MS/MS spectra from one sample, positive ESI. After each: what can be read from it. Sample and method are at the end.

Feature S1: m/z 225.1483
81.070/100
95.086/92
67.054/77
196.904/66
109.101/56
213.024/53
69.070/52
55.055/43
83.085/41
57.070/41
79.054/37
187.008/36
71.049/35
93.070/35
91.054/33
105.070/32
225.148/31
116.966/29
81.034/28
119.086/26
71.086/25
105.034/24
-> Likely formula C13H20O3 ([M+H]+, ion C13H21O3+). (p = 0.91). Elutes at 87 s.
Assigned peaks: 55.055 C4H7+; 57.070 C4H9+; 67.054 C5H7+; 69.070 C5H9+; 71.049 C4H7O+; 71.086 C5H11+; 79.054 C6H7+; 81.034 C5H5O+; 81.070 C6H9+; 83.085 C6H11+; 91.054 C7H7+; 93.070 C7H9+; 95.086 C7H11+; 105.034 C7H5O+; 105.070 C8H9+; 109.101 C8H13+; 119.086 C9H11+; 225.148 C13H21O3+ (precursor)

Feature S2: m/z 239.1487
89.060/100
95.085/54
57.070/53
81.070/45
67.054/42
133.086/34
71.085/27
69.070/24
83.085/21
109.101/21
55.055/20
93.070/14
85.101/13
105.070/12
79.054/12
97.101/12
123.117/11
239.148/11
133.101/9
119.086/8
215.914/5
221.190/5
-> The ion is C10H23O6+. (p = 0.98). Elutes at 97 s.
Candidates for C10H22O6 [M+H]+, with the chance of each: 0.30 pentaethylene glycol, OCCOCCOCCOCCOCCO; 0.70 other
Assigned peaks: 55.055 C4H7+; 57.070 C4H9+; 67.054 C5H7+; 69.070 C5H9+; 71.085 C5H11+; 79.054 C6H7+; 81.070 C6H9+; 83.085 C6H11+; 85.101 C6H13+; 89.060 C4H9O2+; 93.070 C7H9+; 95.085 C7H11+; 97.101 C7H13+; 105.070 C8H9+; 109.101 C8H13+; 119.086 C9H11+; 123.117 C9H15+; 133.086 C6H13O3+; 239.148 C10H23O6+ (precursor)

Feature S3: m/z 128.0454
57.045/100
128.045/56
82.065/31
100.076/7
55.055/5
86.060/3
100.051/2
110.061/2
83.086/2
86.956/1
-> Likely formula C4H5N3O2 ([M+H]+, ion C4H6N3O2+). (p = 1.00). Elutes at 111 s.
Candidates for C4H5N3O2 [M+H]+, with the chance of each: 0.09 5-Aminouracil, Nc1c[nH]c(=O)[nH]c1=O; 0.09 5-imino-1-methylimidazolidine-2,4-dione, CN1C(=N)C(=O)NC1=O; 0.05 6-Azathymine, Cc1n[nH]c(=O)[nH]c1=O; 0.04 2-methyliminoimidazolidine-4,5-dione, CN=C1NC(=O)C(=O)N1; 0.73 other
Assigned peaks: 57.045 C2H5N2+; 128.045 C4H6N3O2+ (precursor)

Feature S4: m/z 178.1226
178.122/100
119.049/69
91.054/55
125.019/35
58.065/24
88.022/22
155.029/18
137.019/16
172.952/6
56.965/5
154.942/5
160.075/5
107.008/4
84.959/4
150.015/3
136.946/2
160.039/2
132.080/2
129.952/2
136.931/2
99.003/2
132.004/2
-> Likely formula C11H15NO ([M+H]+, ion C11H16NO+). (p = 0.90). Elutes at 123 s.
Assigned peaks: 58.065 C3H8N+; 91.054 C7H7+; 119.049 C8H7O+; 178.122 C11H16NO+ (precursor)

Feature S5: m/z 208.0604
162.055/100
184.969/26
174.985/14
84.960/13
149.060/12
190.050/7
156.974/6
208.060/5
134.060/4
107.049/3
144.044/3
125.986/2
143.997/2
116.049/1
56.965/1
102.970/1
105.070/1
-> Likely formula C10H9NO4 ([M+H]+, ion C10H10NO4+). (p = 0.95). Elutes at 123 s.
Candidates for C10H9NO4 [M+H]+, with the chance of each: 0.15 2-(6-hydroxy-2-oxo-1,3-dihydroindol-3-yl)acetic acid, O=C(O)CC1C(=O)Nc2cc(O)ccc21; 0.07 2-(5-hydroxy-2-oxo-1,3-dihydroindol-3-yl)acetic acid, O=C(O)CC1C(=O)Nc2ccc(O)cc21 (in silico); 0.04 2-(7-hydroxy-2-oxo-1,3-dihydroindol-3-yl)acetic acid, O=C(O)CC1C(=O)Nc2c(O)cccc21; 0.74 other
Assigned peaks: 149.060 C9H9O2+; 162.055 C9H8NO2+; 190.050 C10H8NO3+; 208.060 C10H10NO4+ (precursor)

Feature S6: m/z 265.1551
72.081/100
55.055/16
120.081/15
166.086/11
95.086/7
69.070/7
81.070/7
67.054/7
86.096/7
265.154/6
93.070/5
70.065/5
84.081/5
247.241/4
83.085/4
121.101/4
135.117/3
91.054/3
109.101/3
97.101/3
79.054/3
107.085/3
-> [M+H]+ of C14H20N2O3. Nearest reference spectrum Valylphenylalanine, CC(C)C(N)C(=O)NC(Cc1ccccc1)C(=O)O; the fit is partial, so an isomer is as likely. (Carboxylic acids and derivatives). Elutes at 128 s.
Assigned peaks: 55.055 C4H7+; 70.065 C4H8N+; 72.081 C4H10N+; 84.081 C5H10N+; 86.096 C5H12N+; 120.081 C8H10N+; 166.086 C9H12NO2+; 265.154 C14H21N2O3+ (precursor)

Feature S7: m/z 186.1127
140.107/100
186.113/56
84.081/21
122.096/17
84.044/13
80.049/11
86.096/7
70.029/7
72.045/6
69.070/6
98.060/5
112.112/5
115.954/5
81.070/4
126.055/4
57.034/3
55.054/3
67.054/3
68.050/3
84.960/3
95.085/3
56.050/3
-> The ion is C9H16NO3+. Likely class: Carboxylic acids and derivatives. (p = 1.00). Elutes at 132 s.
Assigned peaks: 69.070 C5H9+; 70.029 C3H4NO+; 72.045 C3H6NO+; 80.049 C5H6N+; 81.070 C6H9+; 84.044 C4H6NO+; 84.081 C5H10N+; 86.096 C5H12N+; 98.060 C5H8NO+; 112.112 C7H14N+; 122.096 C8H12N+; 126.055 C6H8NO2+; 140.107 C8H14NO+; 186.113 C9H16NO3+ (precursor)

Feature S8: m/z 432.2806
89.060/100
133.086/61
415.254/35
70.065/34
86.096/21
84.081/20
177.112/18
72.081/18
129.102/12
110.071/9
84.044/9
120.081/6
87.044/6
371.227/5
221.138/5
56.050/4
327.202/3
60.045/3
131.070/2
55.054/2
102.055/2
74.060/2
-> The ion is C18H42NO10+. Likely class: Organooxygen compounds. (p = 1.00). Elutes at 135 s.
Assigned peaks: 87.044 C4H7O2+; 89.060 C4H9O2+; 133.086 C6H13O3+; 177.112 C8H17O4+; 221.138 C10H21O5+; 371.227 C16H35O9+; 415.254 C18H39O10+

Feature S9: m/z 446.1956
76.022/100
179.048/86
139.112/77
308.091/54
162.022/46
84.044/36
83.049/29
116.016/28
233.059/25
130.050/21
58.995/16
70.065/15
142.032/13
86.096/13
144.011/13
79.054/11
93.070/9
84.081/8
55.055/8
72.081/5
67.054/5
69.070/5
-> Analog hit: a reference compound | CC(C)=CCCC(C)=CCNC(CCC(=O)NC(CS)C(=O)NCC(=O)O)C(=O)O | [M+H]+ | delta +1.9793 | +O -CH2. Likely C19H31N3O7S, observed as [M+H]+. The scaffold is a hypothesis. Elutes at 137 s.
Assigned peaks: 58.995 C2H3S+; 67.054 C5H7+; 69.070 C5H9+; 76.022 C2H6NS+; 79.054 C6H7+; 83.049 C5H7O+; 84.044 C4H6NO+; 116.016 C4H6NOS+; 130.050 C5H8NO3+; 139.112 C9H15O+; 142.032 C6H8NOS+; 144.011 C5H6NO2S+; 162.022 C5H8NO3S+; 308.091 C10H18N3O6S+

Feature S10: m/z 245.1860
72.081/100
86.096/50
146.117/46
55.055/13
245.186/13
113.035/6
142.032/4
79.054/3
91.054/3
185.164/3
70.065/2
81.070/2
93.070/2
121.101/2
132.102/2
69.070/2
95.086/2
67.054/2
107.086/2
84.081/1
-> Likely formula C12H24N2O3 ([M+H]+, ion C12H25N2O3+). Likely class: Carboxylic acids and derivatives. (p = 0.99). Elutes at 138 s.
Assigned peaks: 55.055 C4H7+; 72.081 C4H10N+; 86.096 C5H12N+; 113.035 C4H5N2O2+; 146.117 C7H16NO2+; 245.186 C12H25N2O3+ (precursor)

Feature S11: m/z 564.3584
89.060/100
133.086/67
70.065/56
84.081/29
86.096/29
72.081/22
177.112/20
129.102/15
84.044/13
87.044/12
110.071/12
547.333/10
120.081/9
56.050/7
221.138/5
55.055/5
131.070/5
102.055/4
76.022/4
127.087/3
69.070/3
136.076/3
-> The ion is C24H54NO13+. Likely class: Organooxygen compounds. (p = 1.00). Elutes at 138 s.
Assigned peaks: 55.055 C4H7+; 87.044 C4H7O2+; 89.060 C4H9O2+; 131.070 C6H11O3+; 133.086 C6H13O3+; 177.112 C8H17O4+; 221.138 C10H21O5+; 547.333 C24H51O13+

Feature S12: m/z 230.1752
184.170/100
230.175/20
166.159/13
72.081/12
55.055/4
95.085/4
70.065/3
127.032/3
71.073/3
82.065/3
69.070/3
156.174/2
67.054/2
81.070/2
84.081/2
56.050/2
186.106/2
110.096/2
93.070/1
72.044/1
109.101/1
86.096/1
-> Likely formula C12H23NO3 ([M+H]+, ion C12H24NO3+). Likely class: Carboxylic acids and derivatives. (p = 0.82). Elutes at 139 s.
Assigned peaks: 55.055 C4H7+; 72.081 C4H10N+; 166.159 C11H20N+; 184.170 C11H22NO+; 230.175 C12H24NO3+ (precursor)

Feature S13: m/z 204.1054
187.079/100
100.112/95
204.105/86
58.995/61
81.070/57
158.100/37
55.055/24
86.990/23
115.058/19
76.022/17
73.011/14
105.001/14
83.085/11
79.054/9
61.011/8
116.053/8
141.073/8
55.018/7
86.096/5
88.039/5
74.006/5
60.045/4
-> The ion is C9H18NO2S+. Likely class: Carboxylic acids and derivatives. (p = 1.00). Elutes at 139 s.
Assigned peaks: 55.018 C3H3O+; 55.055 C4H7+; 58.995 C2H3S+; 60.045 C2H6NO+; 61.011 C2H5S+; 73.011 C3H5S+; 74.006 C2H4NS+; 76.022 C2H6NS+; 79.054 C6H7+; 81.070 C6H9+; 83.085 C6H11+; 86.096 C5H12N+; 86.990 C3H3OS+; 88.039 C3H6NO2+; 100.112 C6H14N+; 105.001 C3H5O2S+; 115.058 C6H11S+; 116.053 C5H10NS+; 141.073 C8H13S+; 158.100 C8H16NS+; 187.079 C9H15O2S+; 204.105 C9H18NO2S+ (precursor)

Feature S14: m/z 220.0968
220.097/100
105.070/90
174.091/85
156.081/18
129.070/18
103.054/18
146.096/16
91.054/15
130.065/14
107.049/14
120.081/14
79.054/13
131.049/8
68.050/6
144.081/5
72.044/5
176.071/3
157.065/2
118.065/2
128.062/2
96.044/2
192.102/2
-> The ion is C12H14NO3+. Likely class: Carboxylic acids and derivatives. (p = 0.99). Elutes at 140 s.
Assigned peaks: 68.050 C4H6N+; 72.044 C3H6NO+; 79.054 C6H7+; 91.054 C7H7+; 103.054 C8H7+; 105.070 C8H9+; 107.049 C7H7O+; 120.081 C8H10N+; 129.070 C10H9+; 130.065 C9H8N+; 131.049 C9H7O+; 144.081 C10H10N+; 146.096 C10H12N+; 156.081 C11H10N+; 174.091 C11H12NO+; 220.097 C12H14NO3+ (precursor)

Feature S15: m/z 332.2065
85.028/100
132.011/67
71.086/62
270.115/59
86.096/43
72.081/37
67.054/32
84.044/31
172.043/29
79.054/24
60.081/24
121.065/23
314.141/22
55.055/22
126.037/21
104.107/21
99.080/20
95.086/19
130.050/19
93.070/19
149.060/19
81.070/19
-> Lipid: CAR 9:1;O2 (C16H29NO6, [M+H]+). Elutes at 143 s.
Assigned peaks: 55.055 C4H7+; 60.081 C3H10N+; 67.054 C5H7+; 71.086 C5H11+; 72.081 C4H10N+; 79.054 C6H7+; 81.070 C6H9+; 84.044 C4H6NO+; 85.028 C4H5O2+; 86.096 C5H12N+; 93.070 C7H9+; 95.086 C7H11+; 99.080 C6H11O+; 104.107 C5H14NO+; 121.065 C8H9O+; 130.050 C5H8NO3+; 149.060 C9H9O2+

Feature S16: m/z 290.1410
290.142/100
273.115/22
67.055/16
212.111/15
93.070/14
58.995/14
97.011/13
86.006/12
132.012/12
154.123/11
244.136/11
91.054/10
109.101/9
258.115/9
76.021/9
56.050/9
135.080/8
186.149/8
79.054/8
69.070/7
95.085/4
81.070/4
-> Likely formula C13H23NO4S ([M+H]+, ion C13H24NO4S+). Likely class: Carboxylic acids and derivatives. (p = 0.98). Elutes at 146 s.
Candidates for C13H23NO4S [M+H]+, with the chance of each: 0.19 COC(=O)CCCCCCCC1NC(C(=O)O)CS1 (in silico); 0.81 other
Assigned peaks: 56.050 C3H6N+; 58.995 C2H3S+; 67.055 C5H7+; 69.070 C5H9+; 76.021 C2H6NS+; 79.054 C6H7+; 81.070 C6H9+; 86.006 C3H4NS+; 91.054 C7H7+; 93.070 C7H9+; 95.085 C7H11+; 97.011 C5H5S+; 109.101 C8H13+; 132.012 C4H6NO2S+; 135.080 C9H11O+; 154.123 C9H16NO+; 186.149 C10H20NO2+; 212.111 C11H18NOS+; 244.136 C12H22NO2S+; 258.115 C12H20NO3S+; 273.115 C13H21O4S+; 290.142 C13H24NO4S+ (precursor)

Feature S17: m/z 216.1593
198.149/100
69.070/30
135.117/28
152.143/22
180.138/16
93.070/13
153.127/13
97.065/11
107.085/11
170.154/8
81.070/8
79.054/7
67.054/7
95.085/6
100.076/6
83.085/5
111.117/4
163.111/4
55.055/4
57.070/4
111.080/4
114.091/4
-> Likely formula C11H21NO3 ([M+H]+, ion C11H22NO3+). (p = 0.98). Elutes at 147 s.
Candidates for C11H21NO3 [M+H]+, with the chance of each: 0.19 11-amino-11-oxoundecanoic acid, NC(=O)CCCCCCCCCC(=O)O (in silico); 0.03 11-amino-2-oxoundecanoic acid, NCCCCCCCCCC(=O)C(=O)O; 0.78 other
Assigned peaks: 55.055 C4H7+; 57.070 C4H9+; 67.054 C5H7+; 69.070 C5H9+; 79.054 C6H7+; 81.070 C6H9+; 83.085 C6H11+; 93.070 C7H9+; 95.085 C7H11+; 97.065 C6H9O+; 100.076 C5H10NO+; 107.085 C8H11+; 111.080 C7H11O+; 111.117 C8H15+; 135.117 C10H15+; 152.143 C10H18N+; 153.127 C10H17O+; 163.111 C11H15O+; 170.154 C10H20NO+; 180.138 C11H18NO+; 198.149 C11H20NO2+

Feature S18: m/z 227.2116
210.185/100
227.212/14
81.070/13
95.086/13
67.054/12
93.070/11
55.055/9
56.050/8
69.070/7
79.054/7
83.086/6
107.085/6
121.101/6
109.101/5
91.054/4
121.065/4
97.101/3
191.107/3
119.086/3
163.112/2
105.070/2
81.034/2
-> The ion is C13H27N2O+. (p = 0.95). Elutes at 148 s.
Assigned peaks: 55.055 C4H7+; 56.050 C3H6N+; 67.054 C5H7+; 69.070 C5H9+; 79.054 C6H7+; 81.070 C6H9+; 83.086 C6H11+; 93.070 C7H9+; 95.086 C7H11+; 107.085 C8H11+; 109.101 C8H13+; 121.101 C9H13+; 210.185 C13H24NO+; 227.212 C13H27N2O+ (precursor)

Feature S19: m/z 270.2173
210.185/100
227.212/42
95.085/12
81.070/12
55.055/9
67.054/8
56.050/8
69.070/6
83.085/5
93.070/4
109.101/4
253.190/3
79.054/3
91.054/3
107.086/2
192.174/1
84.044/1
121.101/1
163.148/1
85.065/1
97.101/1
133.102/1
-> Likely formula C14H27N3O2 ([M+H]+, ion C14H28N3O2+). (p = 0.87). Elutes at 148 s.
Assigned peaks: 55.055 C4H7+; 56.050 C3H6N+; 67.054 C5H7+; 69.070 C5H9+; 81.070 C6H9+; 83.085 C6H11+; 93.070 C7H9+; 95.085 C7H11+; 210.185 C13H24NO+; 227.212 C13H27N2O+

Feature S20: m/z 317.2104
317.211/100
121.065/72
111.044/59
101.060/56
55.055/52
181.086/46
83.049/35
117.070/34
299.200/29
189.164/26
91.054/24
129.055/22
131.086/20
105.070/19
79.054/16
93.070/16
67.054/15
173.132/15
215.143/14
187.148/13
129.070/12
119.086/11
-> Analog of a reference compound (CCC=CCC(O)C=CC1C(O)CC2OC(=CCCCC(=O)O)CC21); mass difference -34.0055, -H2O2. Ion C20H29O3+, neutral C20H28O3. Treat the relationship as a lead only. Elutes at 150 s.
Assigned peaks: 55.055 C4H7+; 67.054 C5H7+; 79.054 C6H7+; 83.049 C5H7O+; 91.054 C7H7+; 93.070 C7H9+; 101.060 C5H9O2+; 105.070 C8H9+; 111.044 C6H7O2+; 117.070 C9H9+; 119.086 C9H11+; 121.065 C8H9O+; 129.055 C6H9O3+; 129.070 C10H9+; 131.086 C10H11+; 181.086 C10H13O3+; 187.148 C14H19+; 299.200 C20H27O2+; 317.211 C20H29O3+ (precursor)

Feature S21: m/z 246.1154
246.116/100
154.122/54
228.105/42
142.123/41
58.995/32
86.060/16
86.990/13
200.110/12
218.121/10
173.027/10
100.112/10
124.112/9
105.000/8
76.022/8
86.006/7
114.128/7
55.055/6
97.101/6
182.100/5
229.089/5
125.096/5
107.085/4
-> The ion is C11H20NO3S+. Likely class: Carboxylic acids and derivatives. (p = 0.98). Elutes at 152 s.
Assigned peaks: 55.055 C4H7+; 58.995 C2H3S+; 76.022 C2H6NS+; 86.006 C3H4NS+; 86.060 C4H8NO+; 86.990 C3H3OS+; 97.101 C7H13+; 100.112 C6H14N+; 105.000 C3H5O2S+; 107.085 C8H11+; 114.128 C7H16N+; 124.112 C8H14N+; 125.096 C8H13O+; 142.123 C8H16NO+; 154.122 C9H16NO+; 173.027 C7H9O3S+; 182.100 C10H16NS+; 200.110 C10H18NOS+; 218.121 C10H20NO2S+; 228.105 C11H18NO2S+; 229.089 C11H17O3S+; 246.116 C11H20NO3S+ (precursor)

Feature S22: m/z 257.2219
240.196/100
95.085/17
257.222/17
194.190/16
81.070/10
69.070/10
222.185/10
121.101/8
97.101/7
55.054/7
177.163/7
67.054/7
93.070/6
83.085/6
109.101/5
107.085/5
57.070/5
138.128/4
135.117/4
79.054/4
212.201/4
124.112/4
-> Likely formula C14H28N2O2 ([M+H]+, ion C14H29N2O2+). Likely class: Fatty Acyls. (p = 0.78). Elutes at 154 s.
Candidates, with the chance of each: 0.44 tetradecanediamide, NC(=O)CCCCCCCCCCCCC(N)=O as [M+H]+; 0.07 13-cyanotridecanoic acid, N#CCCCCCCCCCCCCC(=O)O as [M+NH4]+; 0.49 other
Assigned peaks: 55.054 C4H7+; 57.070 C4H9+; 67.054 C5H7+; 69.070 C5H9+; 79.054 C6H7+; 81.070 C6H9+; 83.085 C6H11+; 93.070 C7H9+; 95.085 C7H11+; 97.101 C7H13+; 107.085 C8H11+; 109.101 C8H13+; 121.101 C9H13+; 135.117 C10H15+; 138.128 C9H16N+; 177.163 C13H21+; 194.190 C13H24N+; 222.185 C14H24NO+; 240.196 C14H26NO2+; 257.222 C14H29N2O2+ (precursor)

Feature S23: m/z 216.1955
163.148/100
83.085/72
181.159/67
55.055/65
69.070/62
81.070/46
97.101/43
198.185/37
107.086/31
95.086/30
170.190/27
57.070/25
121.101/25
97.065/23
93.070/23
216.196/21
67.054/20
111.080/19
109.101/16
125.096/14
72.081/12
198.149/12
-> The ion is C12H26NO2+. Likely class: Fatty Acyls. (p = 1.00). Elutes at 154 s.
Assigned peaks: 55.055 C4H7+; 57.070 C4H9+; 67.054 C5H7+; 69.070 C5H9+; 72.081 C4H10N+; 81.070 C6H9+; 83.085 C6H11+; 93.070 C7H9+; 95.086 C7H11+; 97.065 C6H9O+; 97.101 C7H13+; 107.086 C8H11+; 109.101 C8H13+; 111.080 C7H11O+; 121.101 C9H13+; 163.148 C12H19+; 170.190 C11H24N+; 181.159 C12H21O+; 198.185 C12H24NO+; 216.196 C12H26NO2+ (precursor)

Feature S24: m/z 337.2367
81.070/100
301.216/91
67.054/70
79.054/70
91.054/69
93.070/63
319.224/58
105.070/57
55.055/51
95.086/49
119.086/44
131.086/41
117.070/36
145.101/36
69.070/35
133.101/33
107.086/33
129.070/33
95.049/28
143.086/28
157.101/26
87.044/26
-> [M+H-H2O]+ of C20H34O5. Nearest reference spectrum alprostadil, CCCCCC(O)C=CC1C(O)CC(=O)C1CCCCCCC(=O)O; the fit is partial, so an isomer is as likely. Compound class: Lipids and lipid-like molecules / Fatty Acyls. Elutes at 157 s.
Assigned peaks: 55.055 C4H7+; 67.054 C5H7+; 69.070 C5H9+; 79.054 C6H7+; 81.070 C6H9+; 91.054 C7H7+; 93.070 C7H9+; 95.049 C6H7O+; 95.086 C7H11+; 105.070 C8H9+; 107.086 C8H11+; 117.070 C9H9+; 119.086 C9H11+; 129.070 C10H9+; 131.086 C10H11+; 133.101 C10H13+; 143.086 C11H11+; 145.101 C11H13+; 157.101 C12H13+; 301.216 C20H29O2+

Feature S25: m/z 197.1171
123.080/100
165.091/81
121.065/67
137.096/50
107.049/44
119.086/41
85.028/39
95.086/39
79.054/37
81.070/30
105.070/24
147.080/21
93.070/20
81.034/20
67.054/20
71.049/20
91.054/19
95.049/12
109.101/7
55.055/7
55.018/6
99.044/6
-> The ion is C11H17O3+. (p = 1.00). Elutes at 157 s.
Assigned peaks: 55.018 C3H3O+; 55.055 C4H7+; 67.054 C5H7+; 71.049 C4H7O+; 79.054 C6H7+; 81.034 C5H5O+; 81.070 C6H9+; 85.028 C4H5O2+; 91.054 C7H7+; 93.070 C7H9+; 95.049 C6H7O+; 95.086 C7H11+; 99.044 C5H7O2+; 105.070 C8H9+; 107.049 C7H7O+; 109.101 C8H13+; 119.086 C9H11+; 121.065 C8H9O+; 123.080 C8H11O+; 137.096 C9H13O+; 147.080 C10H11O+; 165.091 C10H13O2+

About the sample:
Organism: Mus musculus
MS platform: Q Exactive
Preparation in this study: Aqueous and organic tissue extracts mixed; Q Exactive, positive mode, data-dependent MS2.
Material: oesophagus tissue
Extract: aqueous and organic extracts mixed
Method: Q Exactive, positive mode, ddMS2
Dataset: Mice GIMap Oesophagus Positive
MassIVE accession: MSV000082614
